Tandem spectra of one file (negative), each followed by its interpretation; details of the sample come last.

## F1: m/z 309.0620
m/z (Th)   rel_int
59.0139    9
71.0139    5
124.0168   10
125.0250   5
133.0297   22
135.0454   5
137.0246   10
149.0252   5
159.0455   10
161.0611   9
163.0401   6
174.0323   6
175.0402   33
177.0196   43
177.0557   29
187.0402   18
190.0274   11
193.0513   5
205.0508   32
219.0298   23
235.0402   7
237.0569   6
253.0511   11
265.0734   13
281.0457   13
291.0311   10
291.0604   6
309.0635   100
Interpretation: Ion C14H13O8-, likely [M-H]- of C14H14O8; structure open. Collision energy 27.5.
Fragment ions: 59.0139 C2H3O2-; 71.0139 C3H3O2-; 124.0168 C6H4O3-•; 125.0250 C6H5O3-; 133.0297 C8H5O2-; 135.0454 C8H7O2-; 137.0246 C7H5O3-; 149.0252 C8H5O3-; 159.0455 C10H7O2-; 161.0611 C10H9O2-; 163.0401 C9H7O3-; 174.0323 C10H6O3-•; 175.0402 C10H7O3-; 177.0196 C9H5O4-; 177.0557 C10H9O3-; 187.0402 C11H7O3-; 190.0274 C10H6O4-•; 193.0513 C10H9O4-; 205.0508 C11H9O4-; 219.0298 C11H7O5- (C3H6O3 lost); 309.0635 C14H13O8- (precursor)
Ranked candidates for C14H14O8 [M-H]-: 0.12 Oc1ccc2cc(C(O)C3=CC(O)C(O)C(O)O3)oc2c1O; 0.07 Oc1ccc2cc(C(O)C3=COC(O)C(O)C3O)oc2c1O; 0.05 O=C1OC2C(OC(CO)C(O)C2O)c2cc3c(cc21)OCO3 (in silico); 0.76 none of these

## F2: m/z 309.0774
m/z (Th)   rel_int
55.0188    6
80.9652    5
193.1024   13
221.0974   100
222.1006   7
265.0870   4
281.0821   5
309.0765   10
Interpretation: Ion formula probably C18H13O5-. Collision energy 27.5.
Fragment ions: 55.0188 C3H3O-; 193.1024 C15H13-; 221.0974 C16H13O- (C2O4 lost); 265.0870 C17H13O3- (CO2 lost); 281.0821 C17H13O4- (CO lost); 309.0765 C18H13O5- (precursor)

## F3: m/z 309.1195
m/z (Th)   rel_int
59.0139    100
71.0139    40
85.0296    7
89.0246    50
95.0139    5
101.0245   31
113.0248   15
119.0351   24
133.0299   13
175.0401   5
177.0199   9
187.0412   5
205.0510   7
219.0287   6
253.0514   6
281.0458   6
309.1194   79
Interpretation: Ion C12H21O9-, likely [M-H]- of C12H22O9; structure open. Collision energy 27.5.
Fragment ions: 59.0139 C2H3O2-; 71.0139 C3H3O2-; 85.0296 C4H5O2-; 89.0246 C3H5O3-; 95.0139 C5H3O2-; 101.0245 C4H5O3-; 113.0248 C5H5O3-; 119.0351 C4H7O4-; 133.0299 C8H5O2-; 175.0401 C10H7O3-; 177.0199 C9H5O4-; 205.0510 C11H9O4-; 309.1194 C12H21O9- (precursor)

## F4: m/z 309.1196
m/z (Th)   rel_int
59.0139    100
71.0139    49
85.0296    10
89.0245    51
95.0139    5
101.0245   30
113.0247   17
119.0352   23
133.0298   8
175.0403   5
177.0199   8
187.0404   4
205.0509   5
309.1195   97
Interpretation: Ion C12H21O9-, likely [M-H]- of C12H22O9; structure open. Collision energy 27.5.
Fragment ions: 59.0139 C2H3O2-; 71.0139 C3H3O2-; 85.0296 C4H5O2-; 89.0245 C3H5O3-; 95.0139 C5H3O2-; 101.0245 C4H5O3-; 113.0247 C5H5O3-; 119.0352 C4H7O4-; 133.0298 C8H5O2-; 175.0403 C10H7O3-; 177.0199 C9H5O4-; 205.0509 C11H9O4-; 309.1195 C12H21O9- (precursor)

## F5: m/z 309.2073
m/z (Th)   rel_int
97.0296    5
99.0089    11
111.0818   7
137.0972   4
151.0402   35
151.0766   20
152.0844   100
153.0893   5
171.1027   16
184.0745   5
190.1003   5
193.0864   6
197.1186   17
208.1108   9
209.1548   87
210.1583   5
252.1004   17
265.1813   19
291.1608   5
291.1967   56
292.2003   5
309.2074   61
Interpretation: Composition C18H29O4-; not identified further. Collision energy 27.5.
Fragment ions: 97.0296 C5H5O2-; 99.0089 C4H3O3-; 111.0818 C7H11O-; 137.0972 C9H13O-; 151.0402 C8H7O3-; 151.0766 C9H11O2-; 152.0844 C9H12O2-•; 171.1027 C9H15O3-; 193.0864 C11H13O3-; 197.1186 C11H17O3-; 209.1548 C13H21O2-; 265.1813 C16H25O3- (C2H4O lost); 291.1967 C18H27O3- (H2O lost); 309.2074 C18H29O4- (precursor)

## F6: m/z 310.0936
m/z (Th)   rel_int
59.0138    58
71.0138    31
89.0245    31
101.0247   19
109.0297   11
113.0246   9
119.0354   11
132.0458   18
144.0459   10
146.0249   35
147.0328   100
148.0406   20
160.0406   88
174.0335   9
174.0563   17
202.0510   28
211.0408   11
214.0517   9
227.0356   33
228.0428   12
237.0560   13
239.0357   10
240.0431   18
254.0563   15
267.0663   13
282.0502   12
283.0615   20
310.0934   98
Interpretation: Ion C14H16NO7-, likely [M-H]- of C14H17NO7; structure open. Collision energy 27.5.
Fragment ions: 59.0138 C2H3O2-; 71.0138 C3H3O2-; 89.0245 C3H5O3-; 101.0247 C4H5O3-; 109.0297 C6H5O2-; 113.0246 C5H5O3-; 119.0354 C4H7O4-; 132.0458 C8H6NO-; 144.0459 C9H6NO-; 147.0328 C8H5NO2-•; 148.0406 C8H6NO2-; 160.0406 C9H6NO2-; 174.0563 C10H8NO2-; 202.0510 C11H8NO3-; 211.0408 C13H7O3- (CH9NO4 lost); 214.0517 C12H8NO3- (C2H8O4 lost); 227.0356 C13H7O4- (CH9NO3 lost); 228.0428 C13H8O4-•; 240.0431 C14H8O4-•; 310.0934 C14H16NO7- (precursor)

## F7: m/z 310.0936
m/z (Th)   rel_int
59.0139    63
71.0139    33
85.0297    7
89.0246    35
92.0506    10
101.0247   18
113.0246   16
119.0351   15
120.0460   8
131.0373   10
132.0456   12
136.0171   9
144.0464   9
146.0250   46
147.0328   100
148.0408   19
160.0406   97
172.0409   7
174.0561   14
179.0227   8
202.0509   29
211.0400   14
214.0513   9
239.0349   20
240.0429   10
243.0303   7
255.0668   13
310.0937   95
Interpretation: Ion C14H16NO7-, likely [M-H]- of C14H17NO7; structure open. Collision energy 27.5.
Fragment ions: 59.0139 C2H3O2-; 71.0139 C3H3O2-; 85.0297 C4H5O2-; 89.0246 C3H5O3-; 92.0506 C6H6N-; 101.0247 C4H5O3-; 113.0246 C5H5O3-; 119.0351 C4H7O4-; 120.0460 C7H6NO-; 132.0456 C8H6NO-; 144.0464 C9H6NO-; 147.0328 C8H5NO2-•; 148.0408 C8H6NO2-; 160.0406 C9H6NO2-; 172.0409 C10H6NO2-; 174.0561 C10H8NO2-; 202.0509 C11H8NO3-; 211.0400 C13H7O3- (CH9NO4 lost); 214.0513 C12H8NO3- (C2H8O4 lost); 243.0303 C13H7O5- (CH9NO2 lost); 310.0937 C14H16NO7- (precursor)

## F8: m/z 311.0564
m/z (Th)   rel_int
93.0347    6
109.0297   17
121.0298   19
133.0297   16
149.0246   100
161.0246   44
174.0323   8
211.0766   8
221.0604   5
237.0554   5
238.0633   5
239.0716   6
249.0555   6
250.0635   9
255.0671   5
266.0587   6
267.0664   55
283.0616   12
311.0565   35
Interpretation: Composition C17H11O6-; not identified further. Collision energy 27.5.
Fragment ions: 93.0347 C6H5O-; 109.0297 C6H5O2-; 121.0298 C7H5O2-; 133.0297 C8H5O2-; 149.0246 C8H5O3-; 161.0246 C9H5O3-; 211.0766 C14H11O2- (C3O4 lost); 221.0604 C15H9O2- (C2H2O4 lost); 237.0554 C15H9O3- (C2H2O3 lost); 239.0716 C15H11O3- (C2O3 lost); 249.0555 C16H9O3- (CH2O3 lost); 255.0671 C15H11O4- (C2O2 lost); 267.0664 C16H11O4- (CO2 lost); 283.0616 C16H11O5- (CO lost); 311.0565 C17H11O6- (precursor)

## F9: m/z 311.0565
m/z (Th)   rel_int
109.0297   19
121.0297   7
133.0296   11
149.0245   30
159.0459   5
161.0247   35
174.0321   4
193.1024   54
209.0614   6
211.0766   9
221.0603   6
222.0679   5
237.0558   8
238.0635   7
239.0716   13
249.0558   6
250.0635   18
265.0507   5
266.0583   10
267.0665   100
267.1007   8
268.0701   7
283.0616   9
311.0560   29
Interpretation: Composition C17H11O6-; not identified further. Collision energy 27.5.
Fragment ions: 109.0297 C6H5O2-; 121.0297 C7H5O2-; 133.0296 C8H5O2-; 149.0245 C8H5O3-; 159.0459 C10H7O2-; 161.0247 C9H5O3-; 209.0614 C14H9O2-; 211.0766 C14H11O2- (C3O4 lost); 221.0603 C15H9O2- (C2H2O4 lost); 237.0558 C15H9O3- (C2H2O3 lost); 239.0716 C15H11O3- (C2O3 lost); 249.0558 C16H9O3- (CH2O3 lost); 250.0635 C16H10O3-•; 265.0507 C16H9O4- (CH2O2 lost); 266.0583 C16H10O4-•; 267.0665 C16H11O4- (CO2 lost); 283.0616 C16H11O5- (CO lost); 311.0560 C17H11O6- (precursor)

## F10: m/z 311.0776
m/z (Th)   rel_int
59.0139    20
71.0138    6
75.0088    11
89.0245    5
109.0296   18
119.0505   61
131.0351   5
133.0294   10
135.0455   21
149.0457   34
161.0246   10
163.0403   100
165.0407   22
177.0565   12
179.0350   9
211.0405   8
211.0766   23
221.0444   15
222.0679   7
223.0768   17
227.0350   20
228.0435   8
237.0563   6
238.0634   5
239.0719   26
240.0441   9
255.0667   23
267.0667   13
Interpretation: Ion C14H15O8-, likely [M-H]- of C14H16O8; structure open. Collision energy 27.5.
Fragment ions: 59.0139 C2H3O2-; 71.0138 C3H3O2-; 75.0088 C2H3O3-; 89.0245 C3H5O3-; 109.0296 C6H5O2-; 119.0505 C8H7O-; 131.0351 C5H7O4-; 133.0294 C8H5O2-; 135.0455 C8H7O2-; 149.0457 C5H9O5-; 161.0246 C9H5O3-; 163.0403 C9H7O3-; 165.0407 C5H9O6-; 177.0565 C10H9O3-; 179.0350 C9H7O4-; 211.0405 C13H7O3-; 227.0350 C13H7O4- (CH8O4 lost)

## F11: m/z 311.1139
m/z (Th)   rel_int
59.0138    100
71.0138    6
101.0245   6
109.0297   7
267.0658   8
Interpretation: Ion C15H19O7-, likely [M-H]- of C15H20O7; structure open. Collision energy 27.5.
Fragment ions: 59.0138 C2H3O2-; 71.0138 C3H3O2-; 101.0245 C4H5O3-; 109.0297 C6H5O2-
Ranked candidates for C15H20O7 [M-H]-: 0.19 CC(=O)OCC1OC(OCc2ccccc2)C(O)C(O)C1O; 0.81 none of these

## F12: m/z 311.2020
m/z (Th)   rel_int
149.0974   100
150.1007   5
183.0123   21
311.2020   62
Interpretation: Ion C21H27O2-, likely [M-H]- of C21H28O2; structure open. Likely class: Benzene and substituted derivatives. Collision energy 27.5.
Fragment ions: 149.0974 C10H13O-; 311.2020 C21H27O2- (precursor)
Ranked candidates for C21H28O2 [M-H]-: 0.13 4-tert-butyl-2-[(5-tert-butyl-2-hydroxyphenyl)methyl]phenol, CC(C)(C)c1ccc(O)c(Cc2cc(C(C)(C)C)ccc2O)c1; 0.09 Cc1ccc(C(C)C)c(O)c1Cc1c(C)ccc(C(C)C)c1O; 0.05 2-tert-butyl-6-[(3-tert-butyl-2-hydroxyphenyl)methyl]phenol, CC(C)(C)c1cccc(Cc2cccc(C(C)(C)C)c2O)c1O; 0.04 4-butan-2-yl-2-[(5-butan-2-yl-2-hydroxyphenyl)methyl]phenol, CCC(C)c1ccc(O)c(Cc2cc(C(C)CC)ccc2O)c1; 0.03 Cc1cc(Cc2cc(C)c(C(C)C)cc2O)c(O)cc1C(C)C; 0.66 none of these
